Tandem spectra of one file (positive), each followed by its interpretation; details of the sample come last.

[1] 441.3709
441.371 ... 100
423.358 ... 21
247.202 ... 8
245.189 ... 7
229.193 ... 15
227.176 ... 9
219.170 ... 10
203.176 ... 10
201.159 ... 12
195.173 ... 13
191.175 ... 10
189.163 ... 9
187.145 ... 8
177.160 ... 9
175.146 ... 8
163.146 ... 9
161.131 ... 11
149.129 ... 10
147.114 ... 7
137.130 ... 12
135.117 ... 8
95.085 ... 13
The ion is C30H49O2+. Elutes at 501 s.
Peak formulas, by exact mass: m/z 441.371 C30H49O2+ precursor; m/z 423.358 C30H47O+ loss of H2O; m/z 247.202 C17H27O+ loss of C13H22O; m/z 245.189 C17H25O+ loss of C13H24O; m/z 229.193 C17H25+; m/z 227.176 C17H23+; m/z 195.173 C13H23O+; m/z 189.163 C14H21+; m/z 187.145 C14H19+; m/z 175.146 C13H19+; m/z 163.146 C12H19+; m/z 161.131 C12H17+; m/z 147.114 C11H15+; m/z 137.130 C10H17+; m/z 135.117 C10H15+; m/z 95.085 C7H11+

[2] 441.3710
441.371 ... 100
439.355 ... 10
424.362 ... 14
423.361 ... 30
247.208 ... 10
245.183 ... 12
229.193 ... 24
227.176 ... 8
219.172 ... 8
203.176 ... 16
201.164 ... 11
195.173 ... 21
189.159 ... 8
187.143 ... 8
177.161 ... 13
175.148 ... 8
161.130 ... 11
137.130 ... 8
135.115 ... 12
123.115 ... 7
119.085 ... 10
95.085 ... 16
The ion is C30H49O2+. Elutes at 500 s.
Peak formulas, by exact mass: m/z 441.371 C30H49O2+ precursor; m/z 423.361 C30H47O+ loss of H2O; m/z 229.193 C17H25+; m/z 227.176 C17H23+; m/z 219.172 C15H23O+; m/z 203.176 C15H23+; m/z 195.173 C13H23O+; m/z 177.161 C13H21+; m/z 175.148 C13H19+; m/z 161.130 C12H17+; m/z 137.130 C10H17+; m/z 135.115 C10H15+; m/z 123.115 C9H15+; m/z 119.085 C9H11+; m/z 95.085 C7H11+

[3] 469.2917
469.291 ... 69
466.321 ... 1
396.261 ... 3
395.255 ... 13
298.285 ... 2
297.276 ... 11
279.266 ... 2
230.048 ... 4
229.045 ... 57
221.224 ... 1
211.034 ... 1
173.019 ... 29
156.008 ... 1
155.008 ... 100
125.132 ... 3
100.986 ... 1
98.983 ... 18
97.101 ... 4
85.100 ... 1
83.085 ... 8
Lipid LPG O-16:1 (C22H45O8P, [M+H]+); chains and positions are not fixed. Elutes at 498 s.
Peak formulas, by exact mass: m/z 469.291 C22H46O8P+ precursor; m/z 297.276 C19H37O2+ loss of C3H9O6P; m/z 229.045 C6H14O7P+; m/z 173.019 C3H10O6P+; m/z 155.008 C3H8O5P+; m/z 98.983 H4O4P+; m/z 83.085 C6H11+

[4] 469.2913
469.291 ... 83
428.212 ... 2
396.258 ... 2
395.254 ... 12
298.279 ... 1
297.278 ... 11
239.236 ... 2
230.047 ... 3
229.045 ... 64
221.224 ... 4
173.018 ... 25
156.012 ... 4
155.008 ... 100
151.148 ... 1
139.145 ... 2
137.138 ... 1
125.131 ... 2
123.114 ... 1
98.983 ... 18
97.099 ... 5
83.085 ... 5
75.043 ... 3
Lipid LPG O-16:1 (C22H45O8P, [M+H]+); chains and positions are not fixed. Elutes at 499 s.
Peak formulas, by exact mass: m/z 469.291 C22H46O8P+ precursor; m/z 395.254 C19H40O6P+ loss of C3H6O2; m/z 297.278 C19H37O2+ loss of C3H9O6P; m/z 229.045 C6H14O7P+; m/z 155.008 C3H8O5P+; m/z 98.983 H4O4P+; m/z 97.099 C7H13+; m/z 83.085 C6H11+

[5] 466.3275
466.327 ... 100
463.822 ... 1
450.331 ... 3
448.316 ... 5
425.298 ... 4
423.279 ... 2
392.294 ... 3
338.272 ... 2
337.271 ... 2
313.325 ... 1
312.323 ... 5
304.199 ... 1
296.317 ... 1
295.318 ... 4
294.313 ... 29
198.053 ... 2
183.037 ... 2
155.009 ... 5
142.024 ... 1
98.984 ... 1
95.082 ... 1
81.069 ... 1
C23H49NO6P+; most likely C23H48NO6P as [M+H]+. No structure assigned. Elutes at 516 s.
Peak formulas, by exact mass: m/z 466.327 C23H49NO6P+ precursor; m/z 448.316 C23H47NO5P+ loss of H2O; m/z 425.298 C21H46O6P+ loss of C2H3N; m/z 337.271 C21H37O3+ loss of C2H12NO3P; m/z 312.323 C20H42NO+ loss of C3H7O5P; m/z 294.313 C20H40N+ loss of C3H9O6P; m/z 155.009 C3H8O5P+
Ranked candidates for C23H48NO6P [M+H]+: CCCCCCCCC=CCCCCCCCCNCCOP(=O)(O)OCC(O)CO (in silico) 0.09; not listed 0.91

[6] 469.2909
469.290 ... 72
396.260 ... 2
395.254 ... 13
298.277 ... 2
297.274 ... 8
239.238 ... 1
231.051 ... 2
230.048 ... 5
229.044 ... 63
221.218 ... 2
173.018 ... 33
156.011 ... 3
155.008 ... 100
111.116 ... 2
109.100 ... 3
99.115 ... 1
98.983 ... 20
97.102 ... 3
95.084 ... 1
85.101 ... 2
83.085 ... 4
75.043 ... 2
Lipid LPG O-16:1 (C22H45O8P, [M+H]+); chains and positions are not fixed. Elutes at 497 s.
Peak formulas, by exact mass: m/z 469.290 C22H46O8P+ precursor; m/z 395.254 C19H40O6P+ loss of C3H6O2; m/z 297.274 C19H37O2+ loss of C3H9O6P; m/z 229.044 C6H14O7P+; m/z 173.018 C3H10O6P+; m/z 155.008 C3H8O5P+; m/z 98.983 H4O4P+

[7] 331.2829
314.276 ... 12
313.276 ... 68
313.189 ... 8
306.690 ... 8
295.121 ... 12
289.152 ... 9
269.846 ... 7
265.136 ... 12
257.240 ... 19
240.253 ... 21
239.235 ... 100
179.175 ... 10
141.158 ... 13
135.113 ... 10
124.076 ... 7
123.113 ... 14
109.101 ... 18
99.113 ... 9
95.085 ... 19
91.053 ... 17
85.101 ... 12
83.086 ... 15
The ion is C19H39O4+. Elutes at 489 s.
Peak formulas, by exact mass: m/z 239.235 C16H31O+ loss of C3H8O3; m/z 109.101 C8H13+; m/z 95.085 C7H11+; m/z 91.053 C7H7+; m/z 85.101 C6H13+; m/z 83.086 C6H11+

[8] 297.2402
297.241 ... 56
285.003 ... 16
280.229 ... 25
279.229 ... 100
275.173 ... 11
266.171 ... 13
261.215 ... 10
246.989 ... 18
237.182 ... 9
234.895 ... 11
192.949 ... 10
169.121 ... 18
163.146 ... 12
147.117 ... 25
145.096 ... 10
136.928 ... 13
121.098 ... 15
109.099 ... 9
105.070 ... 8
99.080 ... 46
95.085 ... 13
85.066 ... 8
The ion is C18H33O3+. Elutes at 496 s.
Peak formulas, by exact mass: m/z 297.241 C18H33O3+ precursor; m/z 279.229 C18H31O2+ loss of H2O; m/z 237.182 C15H25O2+ loss of C3H8O; m/z 169.121 C10H17O2+ loss of C8H16O; m/z 163.146 C12H19+ loss of C6H14O3; m/z 105.070 C8H9+ loss of C10H24O3; m/z 99.080 C6H11O+ loss of C12H22O2; m/z 95.085 C7H11+

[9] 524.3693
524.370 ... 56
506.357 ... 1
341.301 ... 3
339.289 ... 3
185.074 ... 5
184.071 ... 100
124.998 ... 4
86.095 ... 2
The ion is C26H55NO7P+. Class: Glycerophospholipids. Elutes at 496 s.
Peak formulas, by exact mass: m/z 524.370 C26H55NO7P+ precursor; m/z 184.071 C5H15NO4P+; m/z 124.998 C2H6O4P+

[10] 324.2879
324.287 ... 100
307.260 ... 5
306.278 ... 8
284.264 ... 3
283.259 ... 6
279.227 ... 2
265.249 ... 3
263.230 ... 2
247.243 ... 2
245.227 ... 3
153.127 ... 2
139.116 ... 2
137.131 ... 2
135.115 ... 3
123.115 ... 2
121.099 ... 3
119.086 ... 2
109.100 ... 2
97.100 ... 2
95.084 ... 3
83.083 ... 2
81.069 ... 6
The ion is C20H38NO2+. Elutes at 509 s.
Peak formulas, by exact mass: m/z 324.287 C20H38NO2+ precursor; m/z 307.260 C20H35O2+ loss of NH3; m/z 306.278 C20H36NO+ loss of H2O; m/z 283.259 C18H35O2+ loss of C2H3N; m/z 279.227 C18H31O2+ loss of C2H7N; m/z 265.249 C18H33O+ loss of C2H5NO; m/z 153.127 C10H17O+ loss of C10H21NO; m/z 137.131 C10H17+ loss of C10H21NO2; m/z 135.115 C10H15+ loss of C10H23NO2; m/z 123.115 C9H15+; m/z 121.099 C9H13+; m/z 109.100 C8H13+; m/z 97.100 C7H13+; m/z 95.084 C7H11+; m/z 83.083 C6H11+; m/z 81.069 C6H9+

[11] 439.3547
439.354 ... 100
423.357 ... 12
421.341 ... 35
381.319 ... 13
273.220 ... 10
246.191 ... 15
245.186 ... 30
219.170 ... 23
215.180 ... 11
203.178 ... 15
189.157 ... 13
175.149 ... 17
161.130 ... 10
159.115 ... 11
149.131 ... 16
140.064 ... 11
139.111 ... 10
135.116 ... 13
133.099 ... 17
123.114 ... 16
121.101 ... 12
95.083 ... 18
The ion is C30H47O2+. Elutes at 525 s.
Peak formulas, by exact mass: m/z 439.354 C30H47O2+ precursor; m/z 421.341 C30H45O+ loss of H2O; m/z 273.220 C19H29O+ loss of C11H18O; m/z 203.178 C15H23+; m/z 161.130 C12H17+; m/z 159.115 C12H15+; m/z 149.131 C11H17+; m/z 139.111 C9H15O+; m/z 135.116 C10H15+; m/z 133.099 C10H13+; m/z 121.101 C9H13+; m/z 95.083 C7H11+

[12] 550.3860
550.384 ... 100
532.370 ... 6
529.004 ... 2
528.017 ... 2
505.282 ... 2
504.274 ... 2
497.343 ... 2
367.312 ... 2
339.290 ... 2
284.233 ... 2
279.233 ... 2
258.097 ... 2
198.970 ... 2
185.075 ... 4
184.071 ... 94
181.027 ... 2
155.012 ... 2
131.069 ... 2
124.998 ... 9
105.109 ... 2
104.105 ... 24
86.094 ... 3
Lipid: LPC 20:1 (C28H56NO7P, [M+H]+). Elutes at 518 s.
Peak formulas, by exact mass: m/z 550.384 C28H57NO7P+ precursor; m/z 532.370 C28H55NO6P+ loss of H2O; m/z 184.071 C5H15NO4P+; m/z 124.998 C2H6O4P+; m/z 104.105 C5H14NO+

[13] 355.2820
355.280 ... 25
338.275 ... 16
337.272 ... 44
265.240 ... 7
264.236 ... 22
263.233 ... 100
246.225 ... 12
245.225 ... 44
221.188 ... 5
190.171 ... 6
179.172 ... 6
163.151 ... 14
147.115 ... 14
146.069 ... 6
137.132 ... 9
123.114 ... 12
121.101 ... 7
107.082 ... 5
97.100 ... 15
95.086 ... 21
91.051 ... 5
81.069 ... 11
Tentative: MG 18:2 (C21H38O4, [M+H]+). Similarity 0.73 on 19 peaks. Elutes at 539 s.
Peak formulas, by exact mass: m/z 355.280 C21H39O4+ precursor; m/z 337.272 C21H37O3+ loss of H2O; m/z 263.233 C18H31O+ loss of C3H8O3; m/z 245.225 C18H29+ loss of C3H10O4; m/z 147.115 C11H15+; m/z 137.132 C10H17+; m/z 121.101 C9H13+; m/z 97.100 C7H13+; m/z 81.069 C6H9+

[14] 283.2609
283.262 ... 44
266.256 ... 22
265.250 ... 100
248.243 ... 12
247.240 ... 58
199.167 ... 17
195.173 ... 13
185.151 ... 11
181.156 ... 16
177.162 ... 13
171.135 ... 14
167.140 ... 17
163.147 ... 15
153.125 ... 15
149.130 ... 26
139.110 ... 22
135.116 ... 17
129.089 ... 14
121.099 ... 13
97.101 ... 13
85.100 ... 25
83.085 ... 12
The ion is C18H35O2+. Possibly formed in the source. Elutes at 509 s.
Peak formulas, by exact mass: m/z 283.262 C18H35O2+ precursor; m/z 265.250 C18H33O+ loss of H2O; m/z 247.240 C18H31+ loss of 2 H2O; m/z 199.167 C12H23O2+ loss of C6H12; m/z 195.173 C13H23O+ loss of C5H12O; m/z 185.151 C11H21O2+ loss of C7H14; m/z 181.156 C12H21O+ loss of C6H14O; m/z 167.140 C11H19O+ loss of C7H16O; m/z 153.125 C10H17O+ loss of C8H18O; m/z 149.130 C11H17+ loss of C7H18O2; m/z 139.110 C9H15O+ loss of C9H20O; m/z 135.116 C10H15+ loss of C8H20O2; m/z 129.089 C7H13O2+ loss of C11H22; m/z 121.099 C9H13+ loss of C9H22O2; m/z 97.101 C7H13+ loss of C11H22O2; m/z 85.100 C6H13+ loss of C12H22O2; m/z 83.085 C6H11+

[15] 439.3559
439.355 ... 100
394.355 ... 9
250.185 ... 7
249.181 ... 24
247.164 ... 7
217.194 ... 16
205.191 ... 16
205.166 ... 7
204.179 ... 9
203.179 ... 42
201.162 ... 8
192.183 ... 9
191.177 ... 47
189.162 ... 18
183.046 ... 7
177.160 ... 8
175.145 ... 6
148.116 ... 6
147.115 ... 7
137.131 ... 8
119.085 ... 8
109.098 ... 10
The ion is C30H47O2+. Elutes at 565 s.
Peak formulas, by exact mass: m/z 439.355 C30H47O2+ precursor; m/z 249.181 C16H25O2+ loss of C14H22; m/z 217.194 C16H25+; m/z 203.179 C15H23+; m/z 201.162 C15H21+; m/z 191.177 C14H23+; m/z 189.162 C14H21+; m/z 175.145 C13H19+; m/z 147.115 C11H15+; m/z 137.131 C10H17+; m/z 119.085 C9H11+

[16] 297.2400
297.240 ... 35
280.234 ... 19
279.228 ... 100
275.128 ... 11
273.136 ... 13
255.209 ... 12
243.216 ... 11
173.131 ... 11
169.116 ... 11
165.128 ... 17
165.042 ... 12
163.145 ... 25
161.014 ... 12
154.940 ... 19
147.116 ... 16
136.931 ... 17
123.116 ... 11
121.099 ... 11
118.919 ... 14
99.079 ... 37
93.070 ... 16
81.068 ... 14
The ion is C18H33O3+. Elutes at 495 s.
Peak formulas, by exact mass: m/z 297.240 C18H33O3+ precursor; m/z 279.228 C18H31O2+ loss of H2O; m/z 163.145 C12H19+ loss of C6H14O3; m/z 147.116 C11H15+ loss of C7H18O3; m/z 123.116 C9H15+ loss of C9H18O3; m/z 121.099 C9H13+ loss of C9H20O3; m/z 99.079 C6H11O+ loss of C12H22O2; m/z 93.070 C7H9+; m/z 81.068 C6H9+

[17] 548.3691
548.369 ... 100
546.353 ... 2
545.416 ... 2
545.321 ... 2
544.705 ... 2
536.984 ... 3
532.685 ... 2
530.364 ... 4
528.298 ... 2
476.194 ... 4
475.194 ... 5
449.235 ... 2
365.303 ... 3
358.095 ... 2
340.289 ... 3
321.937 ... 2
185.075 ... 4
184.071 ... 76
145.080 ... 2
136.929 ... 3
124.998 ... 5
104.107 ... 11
Level 3: LPC 20:2 | C28H54NO7P | [M+H]+. The chain is known only by its carbons and double bonds. Elutes at 483 s.
Peak formulas, by exact mass: m/z 548.369 C28H55NO7P+ precursor; m/z 365.303 C23H41O3+ loss of C5H14NO4P; m/z 184.071 C5H15NO4P+; m/z 124.998 C2H6O4P+; m/z 104.107 C5H14NO+

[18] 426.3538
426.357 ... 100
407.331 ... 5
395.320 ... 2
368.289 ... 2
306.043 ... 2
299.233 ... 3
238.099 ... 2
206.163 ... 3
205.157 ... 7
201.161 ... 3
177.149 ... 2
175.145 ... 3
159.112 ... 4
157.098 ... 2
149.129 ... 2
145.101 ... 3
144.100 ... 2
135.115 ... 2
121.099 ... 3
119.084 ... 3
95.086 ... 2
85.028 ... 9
[M+H]+ of CAR 18:1, C25H47NO4 (rule-based lipid annotation). Double-bond position and branching are not determined. Elutes at 488 s.
Peak formulas, by exact mass: m/z 426.357 C25H48NO4+ precursor; m/z 205.157 C14H21O+; m/z 201.161 C15H21+; m/z 175.145 C13H19+; m/z 145.101 C11H13+; m/z 144.100 C7H14NO2+; m/z 135.115 C10H15+; m/z 121.099 C9H13+; m/z 119.084 C9H11+; m/z 85.028 C4H5O2+

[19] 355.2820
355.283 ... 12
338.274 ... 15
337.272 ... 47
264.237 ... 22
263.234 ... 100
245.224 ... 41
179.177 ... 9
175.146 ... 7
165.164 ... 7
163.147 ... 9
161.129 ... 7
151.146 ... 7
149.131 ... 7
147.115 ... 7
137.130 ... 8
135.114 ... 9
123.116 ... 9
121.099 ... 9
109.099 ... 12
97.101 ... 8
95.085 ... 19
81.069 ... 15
[M+H]+ of MG 18:2, C21H38O4; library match, given at the level the spectrum supports. Double-bond position and branching are not determined. Elutes at 541 s.
Peak formulas, by exact mass: m/z 355.283 C21H39O4+ precursor; m/z 337.272 C21H37O3+ loss of H2O; m/z 263.234 C18H31O+ loss of C3H8O3; m/z 245.224 C18H29+ loss of C3H10O4; m/z 179.177 C13H23+ loss of C8H16O4; m/z 175.146 C13H19+ loss of C8H20O4; m/z 163.147 C12H19+ loss of C9H20O4; m/z 151.146 C11H19+; m/z 149.131 C11H17+; m/z 147.115 C11H15+; m/z 137.130 C10H17+; m/z 123.116 C9H15+; m/z 121.099 C9H13+; m/z 109.099 C8H13+; m/z 97.101 C7H13+; m/z 95.085 C7H11+; m/z 81.069 C6H9+

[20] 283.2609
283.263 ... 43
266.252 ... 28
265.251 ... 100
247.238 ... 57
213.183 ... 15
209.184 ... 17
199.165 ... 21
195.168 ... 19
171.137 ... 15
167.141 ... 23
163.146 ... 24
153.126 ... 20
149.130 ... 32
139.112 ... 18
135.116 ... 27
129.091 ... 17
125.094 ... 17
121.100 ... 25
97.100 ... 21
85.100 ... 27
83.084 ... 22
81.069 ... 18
The ion is C18H35O2+. Elutes at 508 s.
Peak formulas, by exact mass: m/z 283.263 C18H35O2+ precursor; m/z 265.251 C18H33O+ loss of H2O; m/z 247.238 C18H31+ loss of 2 H2O; m/z 213.183 C13H25O2+ loss of C5H10; m/z 171.137 C10H19O2+ loss of C8H16; m/z 167.141 C11H19O+ loss of C7H16O; m/z 153.126 C10H17O+ loss of C8H18O; m/z 149.130 C11H17+ loss of C7H18O2; m/z 135.116 C10H15+ loss of C8H20O2; m/z 129.091 C7H13O2+ loss of C11H22; m/z 125.094 C8H13O+ loss of C10H22O; m/z 121.100 C9H13+ loss of C9H22O2; m/z 97.100 C7H13+ loss of C11H22O2; m/z 85.100 C6H13+ loss of C12H22O2; m/z 83.084 C6H11+; m/z 81.069 C6H9+

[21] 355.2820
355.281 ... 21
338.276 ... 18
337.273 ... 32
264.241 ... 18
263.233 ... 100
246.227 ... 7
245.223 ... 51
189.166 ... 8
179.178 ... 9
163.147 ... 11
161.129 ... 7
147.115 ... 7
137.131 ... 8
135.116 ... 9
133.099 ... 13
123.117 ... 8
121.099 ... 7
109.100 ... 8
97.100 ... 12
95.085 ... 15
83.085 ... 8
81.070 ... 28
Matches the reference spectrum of MG 18:2: C21H38O4, ion [M+H]+. Elutes at 543 s.
Peak formulas, by exact mass: m/z 355.281 C21H39O4+ precursor; m/z 337.273 C21H37O3+ loss of H2O; m/z 263.233 C18H31O+ loss of C3H8O3; m/z 245.223 C18H29+ loss of C3H10O4; m/z 179.178 C13H23+ loss of C8H16O4; m/z 163.147 C12H19+ loss of C9H20O4; m/z 147.115 C11H15+; m/z 137.131 C10H17+; m/z 135.116 C10H15+; m/z 123.117 C9H15+; m/z 109.100 C8H13+; m/z 97.100 C7H13+; m/z 95.085 C7H11+; m/z 83.085 C6H11+; m/z 81.070 C6H9+

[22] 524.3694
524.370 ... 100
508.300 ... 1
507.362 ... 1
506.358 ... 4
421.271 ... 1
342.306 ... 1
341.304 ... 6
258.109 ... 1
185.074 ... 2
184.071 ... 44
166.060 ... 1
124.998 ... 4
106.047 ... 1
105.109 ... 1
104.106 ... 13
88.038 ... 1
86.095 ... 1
lysophosphatidylcholine; LPC 18:0; C26H54NO7P; [M+H]+. Branching and the place of the chain on the backbone are not determined. Elutes at 507 s.
Peak formulas, by exact mass: m/z 524.370 C26H55NO7P+ precursor; m/z 506.358 C26H53NO6P+ loss of H2O; m/z 341.304 C21H41O3+ loss of C5H14NO4P; m/z 184.071 C5H15NO4P+; m/z 124.998 C2H6O4P+; m/z 104.106 C5H14NO+

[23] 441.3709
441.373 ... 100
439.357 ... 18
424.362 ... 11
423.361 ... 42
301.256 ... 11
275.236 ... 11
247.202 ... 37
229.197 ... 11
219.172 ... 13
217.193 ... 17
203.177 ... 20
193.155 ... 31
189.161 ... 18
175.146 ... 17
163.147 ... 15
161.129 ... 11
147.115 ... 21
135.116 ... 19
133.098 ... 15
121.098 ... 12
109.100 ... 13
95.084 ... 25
The ion is C30H49O2+. Class: Prenol lipids. Elutes at 493 s.
Peak formulas, by exact mass: m/z 441.373 C30H49O2+ precursor; m/z 423.361 C30H47O+ loss of H2O; m/z 275.236 C19H31O+ loss of C11H18O; m/z 247.202 C17H27O+ loss of C13H22O; m/z 219.172 C15H23O+; m/z 217.193 C16H25+; m/z 203.177 C15H23+; m/z 189.161 C14H21+; m/z 175.146 C13H19+; m/z 163.147 C12H19+; m/z 147.115 C11H15+; m/z 135.116 C10H15+; m/z 109.100 C8H13+; m/z 95.084 C7H11+

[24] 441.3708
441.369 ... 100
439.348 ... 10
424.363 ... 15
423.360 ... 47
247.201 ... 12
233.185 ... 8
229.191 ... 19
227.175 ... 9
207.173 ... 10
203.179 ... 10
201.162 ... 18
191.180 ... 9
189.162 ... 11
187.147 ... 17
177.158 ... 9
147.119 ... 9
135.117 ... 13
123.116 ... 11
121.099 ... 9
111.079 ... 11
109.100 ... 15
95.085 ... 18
The ion is C30H49O2+. Elutes at 502 s.
Peak formulas, by exact mass: m/z 441.369 C30H49O2+ precursor; m/z 423.360 C30H47O+ loss of H2O; m/z 229.191 C17H25+; m/z 207.173 C14H23O+; m/z 201.162 C15H21+; m/z 189.162 C14H21+; m/z 187.147 C14H19+; m/z 123.116 C9H15+; m/z 111.079 C7H11O+; m/z 109.100 C8H13+; m/z 95.085 C7H11+
Ranked candidates for C30H48O2 [M+H]+: Soyaspongenol C, CC1(C)C=CC2(C)CCC3(C)C(=CCC4C5(C)CCC(O)C(C)(CO)C5CCC43C)C2C1 0.16; Karounidiol, CC1(CO)CCC2(C)CCC3(C)C4=CCC5C(C)(CCC(O)C5(C)C)C4=CCC3(C)C2C1 0.10; allobetulone, CC1(C)CCC23CCC4(C)C(CCC5C6(C)CCC(=O)C(C)(C)C6CCC54C)C2C1OC3 0.07; Canophyllal, CC1C(=O)CCC2C1(C)CCC1C2(C)CCC2(C)C3CC(C)(C)CCC3(C=O)CCC12C 0.06; CC1CCC2(CO)CCC3(C)C(=CC=C4C5(C)CCC(O)C(C)(C)C5CCC43C)C2C1C 0.06; not listed 0.55

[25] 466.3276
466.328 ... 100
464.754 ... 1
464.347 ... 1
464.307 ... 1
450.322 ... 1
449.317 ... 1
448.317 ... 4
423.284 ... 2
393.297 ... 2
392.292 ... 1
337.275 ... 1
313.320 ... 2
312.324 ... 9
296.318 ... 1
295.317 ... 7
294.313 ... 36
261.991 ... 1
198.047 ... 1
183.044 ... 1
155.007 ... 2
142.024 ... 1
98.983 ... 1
C23H49NO6P+; most likely C23H48NO6P as [M+H]+. No structure assigned. Elutes at 520 s.
Peak formulas, by exact mass: m/z 466.328 C23H49NO6P+ precursor; m/z 448.317 C23H47NO5P+ loss of H2O; m/z 423.284 C21H44O6P+ loss of C2H5N; m/z 312.324 C20H42NO+ loss of C3H7O5P; m/z 294.313 C20H40N+ loss of C3H9O6P
Ranked candidates for C23H48NO6P [M+H]+: CCCCCCCCC=CCCCCCCCCNCCOP(=O)(O)OCC(O)CO (in silico) 0.09; not listed 0.91

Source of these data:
Organism: Mus musculus
MS platform: maXis
Preparation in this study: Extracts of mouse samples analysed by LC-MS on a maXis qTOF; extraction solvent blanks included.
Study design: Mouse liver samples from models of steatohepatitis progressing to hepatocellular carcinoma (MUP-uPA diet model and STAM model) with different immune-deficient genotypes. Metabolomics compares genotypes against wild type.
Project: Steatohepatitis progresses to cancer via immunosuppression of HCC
